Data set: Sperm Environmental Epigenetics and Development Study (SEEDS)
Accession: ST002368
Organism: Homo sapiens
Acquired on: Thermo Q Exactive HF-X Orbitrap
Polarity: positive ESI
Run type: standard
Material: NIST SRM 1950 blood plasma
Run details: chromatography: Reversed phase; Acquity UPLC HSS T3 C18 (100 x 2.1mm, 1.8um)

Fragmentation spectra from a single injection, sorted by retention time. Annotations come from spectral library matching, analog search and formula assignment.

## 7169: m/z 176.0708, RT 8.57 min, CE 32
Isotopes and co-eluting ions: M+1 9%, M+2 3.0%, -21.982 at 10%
above 30% of base peak: m/z 84.960; 130.065 [C9H8N+ (CH2O2 lost)]; 176.071 [precursor]
10-30%: m/z 87.044 [C4H7O2+ (C6H3N lost)]
below 10%: m/z 99.961; 100.958; 114.956; 115.966; 118.955; 130.954; 143.998; 147.957; 161.971; 162.011
Composition C10H10NO2+; not identified further. (p = 0.95).
Ranked candidates for C10H9NO2 [M+H]+: Indole-3-acetic acid, O=C(O)Cc1c[nH]c2ccccc12 0.10; not listed 0.90

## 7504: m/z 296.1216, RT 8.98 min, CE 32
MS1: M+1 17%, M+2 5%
above 30% of base peak: m/z 296.121 [precursor]
10-30%: m/z 210.037 [C13H8NS+ (C4H10N2 lost)]; 253.080 [C15H13N2S+ (C2H5N lost)]
below 10%: m/z 70.065 [C4H8N+]; 195.876; 213.885; 221.108 [C15H13N2+ (C2H5NS lost)]; 225.887; 227.064 [C13H11N2S+ (C4H7N lost)]; 247.125; 251.866; 269.875; 279.096 [C17H15N2S+ (NH3 lost)]; 281.909
Level 2: C17H17N3S | [M+H]+ | c1ccc2c(c1)N=C(N1CCNCC1)c1ccccc1S2

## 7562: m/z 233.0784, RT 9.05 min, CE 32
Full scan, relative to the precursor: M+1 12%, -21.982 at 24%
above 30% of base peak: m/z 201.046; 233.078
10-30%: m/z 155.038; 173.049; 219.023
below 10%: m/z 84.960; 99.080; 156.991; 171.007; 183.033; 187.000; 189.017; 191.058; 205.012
No annotation.

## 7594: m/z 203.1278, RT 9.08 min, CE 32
above 30% of base peak: m/z 97.101 [C7H13+ (C3H6O4 lost)]; 125.096 [C8H13O+ (C2H6O3 lost)]; 203.127 [precursor]
10-30%: m/z 55.054 [C4H7+ (C6H12O4 lost)]; 83.086 [C6H11+ (C4H8O4 lost)]; 84.960; 107.086 [C8H11+ (C2H8O4 lost)]; 135.081 [C9H11O+ (CH8O3 lost)]; 153.090 [C9H13O2+ (CH6O2 lost)]; 188.999
below 10%: m/z 93.070 [C7H9+ (C3H10O4 lost)]; 110.957; 157.123 [C9H17O2+ (CH2O2 lost)]; 170.992
Composition C10H19O4+; not identified further. Possibly formed in the source. (p = 1.00)

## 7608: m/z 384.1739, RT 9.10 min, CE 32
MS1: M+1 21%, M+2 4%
above 30% of base peak: m/z 253.079 [C15H13N2S+ (C6H13NO2 lost)]; 384.174 [precursor]
10-30%: m/z 221.107 [C15H13N2+ (C6H13NO2S lost)]; 279.095 [C17H15N2S+ (C4H11NO2 lost)]
below 10%: m/z 158.118 [C8H16NO2+]; 210.037 [C13H8NS+ (C8H18N2O2 lost)]; 247.122
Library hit: Quetiapine; C21H25N3O2S; [M+H]+; OCCOCCN1CCN(C2=Nc3ccccc3Sc3ccccc32)CC1.

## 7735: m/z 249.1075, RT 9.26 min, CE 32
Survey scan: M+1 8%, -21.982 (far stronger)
above 30% of base peak: m/z 217.081 [C7H10N6NaO+ (CH4O lost)]; 235.092 [C7H12N6NaO2+ (CH2 lost)]
10-30%: m/z 249.105 [precursor]
below 10%: m/z 95.085; 99.080; 174.901; 187.073; 188.970; 199.073; 202.896; 202.984; 205.082; 220.906; 223.092 [C6H12N6NaO2+ (C2H2 lost)]
Composition C8H14N6NaO2+; not identified further. Another ion of the same compound would help confirm this. (p = 0.94)

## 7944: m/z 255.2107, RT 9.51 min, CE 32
above 30% of base peak: m/z 255.211 [precursor]
10-30%: m/z 145.101 [C11H13+ (C8H14 lost)]; 147.117 [C11H15+ (C8H12 lost)]; 159.117 [C12H15+ (C7H12 lost)]; 240.939
below 10%: m/z 81.069 [C6H9+ (C13H18 lost)]; 84.960; 133.101 [C10H13+ (C9H14 lost)]; 139.073; 173.132; 196.920; 199.149 [C15H19+ (C4H8 lost)]; 227.020; 241.037
Composition C19H27+; not identified further. (p = 1.00)

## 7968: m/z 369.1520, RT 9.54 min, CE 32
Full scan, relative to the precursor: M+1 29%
above 30% of base peak: m/z 193.119 [C10H18NaO2+ (C6H8O6 lost)]; 369.150 [precursor]
10-30%: m/z 199.022 [C6H8NaO6+ (C10H18O2 lost)]
below 10%: m/z 97.102 [C7H13+]; 147.117 [C11H15+]; 161.134; 175.113 [C12H15O+ (C4H11NaO7 lost)]
Likely formula C16H26O8 ([M+Na]+, ion C16H26NaO8+). (p = 0.97)

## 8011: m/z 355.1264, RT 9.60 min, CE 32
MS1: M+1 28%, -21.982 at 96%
above 30% of base peak: m/z 323.101 [C16H16N2NaO4+ (CH4O lost)]
10-30%: m/z 279.110 [C15H16N2NaO2+ (C2H4O3 lost)]
below 10%: m/z 145.097 [C6H13N2O2+]; 232.883
Likely formula C17H20N2O5 ([M+Na]+, ion C17H20N2NaO5+). Another ion of the same compound would help confirm this. (p = 0.92)

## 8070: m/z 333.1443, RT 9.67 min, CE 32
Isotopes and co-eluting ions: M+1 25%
above 30% of base peak: m/z 174.091 [C11H12NO+ (C6H9NO4 lost)]; 190.086 [C11H12NO2+ (C6H9NO3 lost)]; 216.102 [C13H14NO2+ (C4H7NO3 lost)]; 231.113 [C13H15N2O2+ (C4H6O3 lost)]; 315.134 [C17H19N2O4+ (H2O lost)]; 333.144 [precursor]
10-30%: m/z 136.075 [C8H10NO+ (C9H11NO4 lost)]; 162.092 [C10H12NO+ (C7H9NO4 lost)]; 188.069; 215.118 [C13H15N2O+ (C4H6O4 lost)]; 233.128 [C13H17N2O2+ (C4H4O3 lost)]; 269.128 [C16H17N2O2+ (CH2O2 + H2O lost)]; 287.139 [C16H19N2O3+ (CH2O2 lost)]; 291.134 [C15H19N2O4+ (C2H2O lost)]
Ion formula probably C17H21N2O5+. (p = 0.88)

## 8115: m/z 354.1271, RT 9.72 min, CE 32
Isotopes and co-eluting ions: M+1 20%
above 30% of base peak: m/z 253.079 [C15H13N2S+ (C4H7NO2 lost)]; 354.127 [precursor]
10-30%: m/z 210.037 [C13H8NS+ (C6H12N2O2 lost)]; 221.107 [C15H13N2+ (C4H7NO2S lost)]
below 10%: m/z 84.081 [C5H10N+]; 247.124 [C17H15N2+ (C2H5NO2S lost)]; 279.095 [C17H15N2S+ (C2H5NO2 lost)]
Likely formula C19H19N3O2S ([M+H]+, ion C19H20N3O2S+). (p = 0.99).
Ranked candidates for C19H19N3O2S [M+H]+: O=C(O)CN1CCN(C2=Nc3ccccc3Sc3ccccc32)CC1 (in silico) 0.20; not listed 0.80

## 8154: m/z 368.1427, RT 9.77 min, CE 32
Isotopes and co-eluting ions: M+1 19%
above 30% of base peak: m/z 253.080 [C15H13N2S+ (C5H9NO2 lost)]; 368.142 [precursor]
10-30%: m/z 210.037 [C13H8NS+ (C7H14N2O2 lost)]; 221.108 [C15H13N2+ (C5H9NO2S lost)]; 279.096 [C17H15N2S+ (C3H7NO2 lost)]
below 10%: m/z 96.029; 142.086 [C7H12NO2+]; 247.123 [C17H15N2+ (C3H7NO2S lost)]; 341.738
Likely formula C20H21N3O2S ([M+H]+, ion C20H22N3O2S+). (p = 0.98).
Ranked candidates for C20H21N3O2S [M+H]+: O=C(O)CCN1CCN(C2=Nc3ccccc3Sc3ccccc32)CC1 0.36; COC(=O)CN1CCN(C2=Nc3ccccc3Sc3ccccc32)CC1 (in silico) 0.14; not listed 0.50

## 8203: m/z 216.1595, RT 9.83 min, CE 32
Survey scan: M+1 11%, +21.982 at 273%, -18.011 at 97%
above 30% of base peak: m/z 99.081 [C6H11O+ (C5H11NO2 lost)]; 189.022; 198.149 [C11H20NO2+ (H2O lost)]
10-30%: m/z 70.958; 72.937; 135.116 [C10H15+ (CH7NO3 lost)]; 152.144 [C10H18N+ (CH2O2 + H2O lost)]; 153.127 [C10H17O+ (CH5NO2 lost)]; 170.155 [C10H20NO+ (CH2O2 lost)]; 186.971; 188.025; 202.964; 203.018
below 10%: m/z 180.139 [C11H18NO+ (2 H2O lost)]
Likely formula C11H21NO3 ([M+H]+, ion C11H22NO3+). (p = 0.95)

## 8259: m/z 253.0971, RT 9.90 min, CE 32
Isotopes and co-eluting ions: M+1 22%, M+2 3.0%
above 30% of base peak: m/z 182.097 [C13H12N+ (C2HNO2 lost)]
10-30%: m/z 225.102 [C14H13N2O+ (CO lost)]; 253.097 [precursor]
below 10%: m/z 84.960; 104.050 [C7H6N+ (C8H7NO2 lost)]; 132.044 [C8H6NO+ (C7H7NO lost)]; 175.050 [C9H7N2O2+ (C6H6 lost)]
Neutral formula C15H12N2O2 ([M+H]+); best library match phenytoin, SMILES O=C1NC(=O)C(c2ccccc2)(c2ccccc2)N1.

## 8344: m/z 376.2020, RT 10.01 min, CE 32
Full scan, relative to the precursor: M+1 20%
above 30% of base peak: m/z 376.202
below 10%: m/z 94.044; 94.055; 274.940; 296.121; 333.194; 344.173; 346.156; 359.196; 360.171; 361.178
No annotation.

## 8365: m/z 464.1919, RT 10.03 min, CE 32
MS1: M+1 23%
above 30% of base peak: m/z 203.070 [C12H11O3+]; 288.159 [C17H22NO3+ (C6H8O6 lost)]
10-30%: m/z 137.060 [C8H9O2+]; 464.192 [precursor]
below 10%: m/z 112.076; 143.049; 175.076
Composition C23H30NO9+; not identified further. Class: Organooxygen compounds. (p = 1.00)

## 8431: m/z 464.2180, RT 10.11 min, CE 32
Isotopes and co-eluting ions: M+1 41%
above 30% of base peak: m/z 297.123 [C17H17N2O3+ (C9H13NO2 lost)]; 464.217 [precursor]
10-30%: m/z 288.162 [C20H20N2+•]
below 10%: m/z 180.104; 203.070 [C12H11O3+]; 226.059; 269.128; 271.112; 279.115; 291.806; 299.141; 303.808; 332.174; 342.385
Likely formula C26H29N3O5 ([M+H]+, ion C26H30N3O5+). (p = 0.92)

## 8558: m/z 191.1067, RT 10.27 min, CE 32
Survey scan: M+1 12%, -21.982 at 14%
above 30% of base peak: m/z 117.070 [C9H9+ (C3H6O2 lost)]; 145.101 [C11H13+ (CH2O2 lost)]; 163.075 [C10H11O2+ (C2H4 lost)]; 191.107 [precursor]
10-30%: m/z 107.049 [C7H7O+ (C5H8O lost)]
below 10%: m/z 91.054 [C7H7+ (C5H8O2 lost)]; 105.070; 118.078; 119.086 [C9H11+ (C3H4O2 lost)]; 127.956; 145.967; 163.978
Composition C12H15O2+; not identified further. Possibly formed in the source. (p = 1.00)

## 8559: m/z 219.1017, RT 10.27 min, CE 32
above 30% of base peak: m/z 163.075 [C10H11O2+ (C3H4O lost)]; 173.096 [C12H13O+ (CH2O2 lost)]; 219.102 [precursor]
10-30%: m/z 145.101 [C11H13+ (C2H2O3 lost)]; 155.086 [C12H11+ (CH2O2 + H2O lost)]; 191.107 [C12H15O2+ (CO lost)]
below 10%: m/z 107.049 [C7H7O+ (C6H8O2 lost)]; 117.070 [C9H9+ (C4H6O3 lost)]; 146.073; 161.011; 187.001; 190.996; 201.043; 205.012
Composition C13H15O3+; not identified further. (p = 1.00)

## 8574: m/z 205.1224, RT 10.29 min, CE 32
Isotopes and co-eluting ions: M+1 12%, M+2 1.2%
above 30% of base peak: m/z 145.101 [C11H13+ (C2H4O2 lost)]; 163.075 [C10H11O2+ (C3H6 lost)]
10-30%: m/z 117.070 [C9H9+ (C4H8O2 lost)]; 159.117 [C12H15+ (CH2O2 lost)]; 205.122 [precursor]
below 10%: m/z 107.049 [C7H7O+ (C6H10O lost)]; 119.086; 127.956; 145.967; 172.986; 177.091; 177.956; 190.996; 191.971
Composition C13H17O2+; not identified further. (p = 1.00)
